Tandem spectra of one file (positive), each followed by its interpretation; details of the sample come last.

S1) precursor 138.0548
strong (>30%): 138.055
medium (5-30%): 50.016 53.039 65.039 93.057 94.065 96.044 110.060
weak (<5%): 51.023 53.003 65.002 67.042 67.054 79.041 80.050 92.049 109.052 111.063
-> Ion formula C7H8NO2+; adduct and structure open. Class: Pyridines and derivatives. Estimated probability 1.00. Elutes at 77 s.
Peaks: 138.055 C7H8NO2+ precursor; 110.060 C6H8NO+ (CO lost); 109.052 C6H7NO+•; 96.044 C5H6NO+ (C2H2O lost); 94.065 C6H8N+ (CO2 lost); 93.057 C6H7N+•; 92.049 C6H6N+ (CH2O2 lost); 80.050 C5H6N+ (C2H2O2 lost); 79.041 C5H5N+•; 67.054 C5H7+ (C2HNO2 lost); 65.039 C5H5+ (C2H3NO2 lost); 65.002 C4HO+ (C3H7NO lost); 53.039 C4H5+ (C3H3NO2 lost); 53.003 C3HO+ (C4H7NO lost); 51.023 C4H3+ (C3H5NO2 lost); 50.016 C4H2+•

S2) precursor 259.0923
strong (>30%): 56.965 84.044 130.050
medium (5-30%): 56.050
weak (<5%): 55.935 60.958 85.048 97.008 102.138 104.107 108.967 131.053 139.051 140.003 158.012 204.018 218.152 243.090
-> Ion formula C10H15N2O6+; adduct and structure open. Estimated probability 1.00. Elutes at 102 s.
Peaks: 130.050 C5H8NO3+ (C5H7NO3 lost); 84.044 C4H6NO+ (C6H9NO5 lost); 56.050 C3H6N+

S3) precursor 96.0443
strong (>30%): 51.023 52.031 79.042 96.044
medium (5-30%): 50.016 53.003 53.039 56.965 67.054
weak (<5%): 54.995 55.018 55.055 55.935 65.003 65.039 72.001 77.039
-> Ion formula C5H6NO+; adduct and structure open. Estimated probability 1.00. Elutes at 114 s.
Peaks: 96.044 C5H6NO+ precursor; 79.042 C5H5N+•; 65.003 C4HO+ (CH5N lost); 55.018 C3H3O+ (C2H3N lost); 53.039 C4H5+ (HNCO lost); 53.003 C3HO+ (C2H5N lost); 51.023 C4H3+ (CH3NO lost); 50.016 C4H2+•

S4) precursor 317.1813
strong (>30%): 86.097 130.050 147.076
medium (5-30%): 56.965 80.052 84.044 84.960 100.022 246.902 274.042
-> C13H25N4O5+; most likely C13H24N4O5 as [M+H]+. No structure assigned. Estimated probability 0.98. Elutes at 164 s.
Peaks: 147.076 C5H11N2O3+ (C8H14N2O2 lost); 130.050 C5H8NO3+ (C8H17N3O2 lost); 86.097 C5H12N+; 84.044 C4H6NO+
Candidates for C13H24N4O5 [M+H]+, with the chance of each: Gly-Leu-Gln, CC(C)CC(NC(=O)CN)C(=O)NC(CCC(N)=O)C(=O)O, p=0.06; Gly-Ile-Gln, CCC(C)C(NC(=O)CN)C(=O)NC(CCC(N)=O)C(=O)O, p=0.04; not listed, p=0.90

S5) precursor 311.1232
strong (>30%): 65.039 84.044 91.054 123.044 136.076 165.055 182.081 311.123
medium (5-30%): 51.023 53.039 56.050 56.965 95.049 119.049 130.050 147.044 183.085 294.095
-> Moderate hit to Glutamyltyrosine, NC(CCC(O)=NC(Cc1ccc(O)cc1)C(=O)O)C(=O)O; C14H18N2O6 as [M+H]+. The formula is firmer than the structure. Elutes at 212 s.
Peaks: 311.123 C14H19N2O6+ precursor; 182.081 C9H12NO3+ (C5H7NO3 lost); 165.055 C9H9O3+ (C5H10N2O3 lost); 147.044 C9H7O2+ (C5H12N2O4 lost); 136.076 C8H10NO+ (C6H9NO5 lost); 130.050 C5H8NO3+ (C9H11NO3 lost); 123.044 C7H7O2+ (C7H12N2O4 lost); 119.049 C8H7O+ (C6H12N2O5 lost); 95.049 C6H7O+; 91.054 C7H7+; 84.044 C4H6NO+

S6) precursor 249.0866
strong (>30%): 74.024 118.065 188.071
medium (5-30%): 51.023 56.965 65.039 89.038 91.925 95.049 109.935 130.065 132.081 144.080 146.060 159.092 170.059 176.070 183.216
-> C12H13N2O4+; most likely C12H12N2O4 as [M+H]+. No structure assigned. Estimated probability 0.98. Elutes at 276 s.
Peaks: 188.071 C11H10NO2+ (CH3NO2 lost); 176.070 C10H10NO2+ (C2H3NO2 lost); 170.059 C11H8NO+ (CH5NO3 lost); 159.092 C10H11N2+ (C2H2O4 lost); 146.060 C9H8NO+ (C3H5NO3 lost); 144.080 C10H10N+ (C2H3NO4 lost); 132.081 C9H10N+ (C3H3NO4 lost); 130.065 C9H8N+ (C3H5NO4 lost); 118.065 C8H8N+ (C4H5NO4 lost); 95.049 C6H7O+ (C6H6N2O3 lost); 89.038 C7H5+ (C5H8N2O4 lost); 74.024 C2H4NO2+ (C10H9NO2 lost); 65.039 C5H5+ (C7H8N2O4 lost); 51.023 C4H3+ (C8H10N2O4 lost)
Candidates for C12H12N2O4 [M+H]+, with the chance of each: 3-(2-amino-2-carboxyethyl)indole-1-carboxylic acid, NC(Cc1cn(C(=O)O)c2ccccc12)C(=O)O, p=0.30; 2-(carboxyamino)-3-(1H-indol-3-yl)propanoic acid, O=C(O)NC(Cc1c[nH]c2ccccc12)C(=O)O, p=0.30; not listed, p=0.40

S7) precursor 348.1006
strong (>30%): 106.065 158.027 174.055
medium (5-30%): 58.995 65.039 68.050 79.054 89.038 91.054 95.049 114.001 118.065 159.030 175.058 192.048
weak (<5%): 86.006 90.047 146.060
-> C16H18N3O4S+; most likely C16H17N3O4S as [M+H]+. No structure assigned. Estimated probability 0.98. Elutes at 319 s.
Peaks: 192.048 C10H10NOS+ (C6H8N2O3 lost); 174.055 C10H8NO2+ (C6H10N2O2S lost); 158.027 C6H8NO2S+ (C10H10N2O2 lost); 146.060 C9H8NO+; 118.065 C8H8N+; 114.001 C4H4NOS+; 106.065 C7H8N+; 95.049 C6H7O+; 91.054 C7H7+; 89.038 C7H5+; 86.006 C3H4NS+; 79.054 C6H7+; 68.050 C4H6N+; 65.039 C5H5+; 58.995 C2H3S+

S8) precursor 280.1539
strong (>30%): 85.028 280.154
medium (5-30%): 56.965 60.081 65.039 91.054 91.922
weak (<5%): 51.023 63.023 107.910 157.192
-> Ion formula C15H22NO4+; adduct and structure open. Class: Fatty Acyls. Estimated probability 1.00. Elutes at 345 s.
Peaks: 280.154 C15H22NO4+ precursor; 91.054 C7H7+ (C8H15NO4 lost); 85.028 C4H5O2+ (C11H17NO2 lost); 65.039 C5H5+; 60.081 C3H10N+

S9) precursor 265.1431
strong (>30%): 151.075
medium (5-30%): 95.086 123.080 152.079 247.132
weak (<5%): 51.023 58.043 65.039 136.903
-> Ion formula C15H21O4+; adduct and structure open. Estimated probability 1.00. Elutes at 527 s.
Peaks: 247.132 C15H19O3+ (H2O lost); 151.075 C9H11O2+ (C6H10O2 lost); 123.080 C8H11O+ (C7H10O3 lost); 95.086 C7H11+ (C8H10O4 lost); 51.023 C4H3+

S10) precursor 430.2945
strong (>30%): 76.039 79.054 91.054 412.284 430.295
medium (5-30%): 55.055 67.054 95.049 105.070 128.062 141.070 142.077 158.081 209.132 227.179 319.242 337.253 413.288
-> Ion formula C26H40NO4+; adduct and structure open. Estimated probability 1.00. Elutes at 533 s.
Peaks: 430.295 C26H40NO4+ precursor; 412.284 C26H38NO3+ (H2O lost); 337.253 C24H33O+ (C2H7NO3 lost); 319.242 C24H31+ (C2H9NO4 lost); 227.179 C17H23+; 209.132 C16H17+; 158.081 C7H12NO3+; 141.070 C11H9+; 128.062 C10H8+•; 105.070 C8H9+; 95.049 C6H7O+; 91.054 C7H7+; 79.054 C6H7+; 76.039 C2H6NO2+; 67.054 C5H7+; 55.055 C4H7+

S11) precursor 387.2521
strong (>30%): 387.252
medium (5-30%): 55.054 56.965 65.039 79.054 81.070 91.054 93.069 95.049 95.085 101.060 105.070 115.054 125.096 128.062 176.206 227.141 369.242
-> Tentative composition C24H35O4+. Estimated probability 0.80. Elutes at 598 s.
Peaks: 387.252 C24H35O4+ precursor; 369.242 C24H33O3+ (H2O lost); 128.062 C10H8+•; 125.096 C8H13O+; 115.054 C9H7+; 105.070 C8H9+; 101.060 C5H9O2+; 95.085 C7H11+; 95.049 C6H7O+; 93.069 C7H9+; 91.054 C7H7+; 81.070 C6H9+; 79.054 C6H7+; 65.039 C5H5+; 55.054 C4H7+

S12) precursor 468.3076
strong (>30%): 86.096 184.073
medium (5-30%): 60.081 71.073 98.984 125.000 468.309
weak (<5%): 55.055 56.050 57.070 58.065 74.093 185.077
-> [M]+ of C22H47NO7P. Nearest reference: LPC 14:0; the fit is partial. Elutes at 705 s.
Peaks: 468.309 C22H47NO7P+ precursor; 184.073 C5H15NO4P+; 125.000 C2H6O4P+; 98.984 H4O4P+; 86.096 C5H12N+; 60.081 C3H10N+; 58.065 C3H8N+; 57.070 C4H9+; 56.050 C3H6N+

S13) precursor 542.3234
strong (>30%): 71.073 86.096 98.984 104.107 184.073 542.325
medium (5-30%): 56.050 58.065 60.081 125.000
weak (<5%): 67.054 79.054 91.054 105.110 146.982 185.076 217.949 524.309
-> Ion formula C28H49NO7P+; adduct and structure open. Class: Glycerophospholipids. Estimated probability 1.00. Elutes at 711 s.
Peaks: 542.325 C28H49NO7P+ precursor; 184.073 C5H15NO4P+; 125.000 C2H6O4P+; 104.107 C5H14NO+; 98.984 H4O4P+; 86.096 C5H12N+; 60.081 C3H10N+; 58.065 C3H8N+; 56.050 C3H6N+

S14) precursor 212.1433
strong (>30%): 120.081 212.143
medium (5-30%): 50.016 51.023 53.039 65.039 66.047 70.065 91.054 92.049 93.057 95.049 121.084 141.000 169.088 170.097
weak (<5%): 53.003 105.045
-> Ion formula C15H18N+; adduct and structure open. Estimated probability 0.99. Elutes at 799 s.
Peaks: 212.143 C15H18N+ precursor; 170.097 C12H12N+ (C3H6 lost); 120.081 C8H10N+ (C7H8 lost); 93.057 C6H7N+•; 92.049 C6H6N+ (C9H12 lost); 91.054 C7H7+ (C8H11N lost); 70.065 C4H8N+ (C11H10 lost); 65.039 C5H5+ (C10H13N lost); 53.039 C4H5+ (C11H13N lost); 51.023 C4H3+ (C11H15N lost); 50.016 C4H2+•

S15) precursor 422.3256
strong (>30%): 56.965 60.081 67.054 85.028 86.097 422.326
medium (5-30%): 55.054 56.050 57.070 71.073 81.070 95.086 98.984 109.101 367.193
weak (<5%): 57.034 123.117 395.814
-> Ion formula C25H44NO4+; adduct and structure open. Class: Fatty Acyls. Estimated probability 1.00. Elutes at 810 s.
Peaks: 422.326 C25H44NO4+ precursor; 123.117 C9H15+; 109.101 C8H13+; 95.086 C7H11+; 86.097 C5H12N+; 85.028 C4H5O2+; 81.070 C6H9+; 67.054 C5H7+; 60.081 C3H10N+; 57.070 C4H9+; 57.034 C3H5O+; 56.050 C3H6N+; 55.054 C4H7+

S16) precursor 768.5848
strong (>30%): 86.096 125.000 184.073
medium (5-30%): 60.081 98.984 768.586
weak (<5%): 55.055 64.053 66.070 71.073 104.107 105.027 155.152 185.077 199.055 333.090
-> Ion formula C44H83NO7P+; adduct and structure open. Class: Glycerophospholipids. Estimated probability 0.96. Elutes at 851 s.
Peaks: 768.586 C44H83NO7P+ precursor; 184.073 C5H15NO4P+; 125.000 C2H6O4P+; 98.984 H4O4P+; 86.096 C5H12N+; 60.081 C3H10N+

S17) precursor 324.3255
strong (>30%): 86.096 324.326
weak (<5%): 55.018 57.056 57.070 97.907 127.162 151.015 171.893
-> Ion formula C21H42NO+; adduct and structure open. Estimated probability 0.99. Elutes at 915 s.
Peaks: 324.326 C21H42NO+ precursor; 86.096 C5H12N+; 57.070 C4H9+; 55.018 C3H3O+
Candidates for C21H41NO [M+H]+, with the chance of each: 1-piperidin-1-ylhexadecan-1-one, CCCCCCCCCCCCCCCC(=O)N1CCCCC1, p=0.18; not listed, p=0.82

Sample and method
Organism or sample type: Homo sapiens
Mass spectrometer: Q Exactive
Material: plasma
Clinical group: first episode psychosis
Study: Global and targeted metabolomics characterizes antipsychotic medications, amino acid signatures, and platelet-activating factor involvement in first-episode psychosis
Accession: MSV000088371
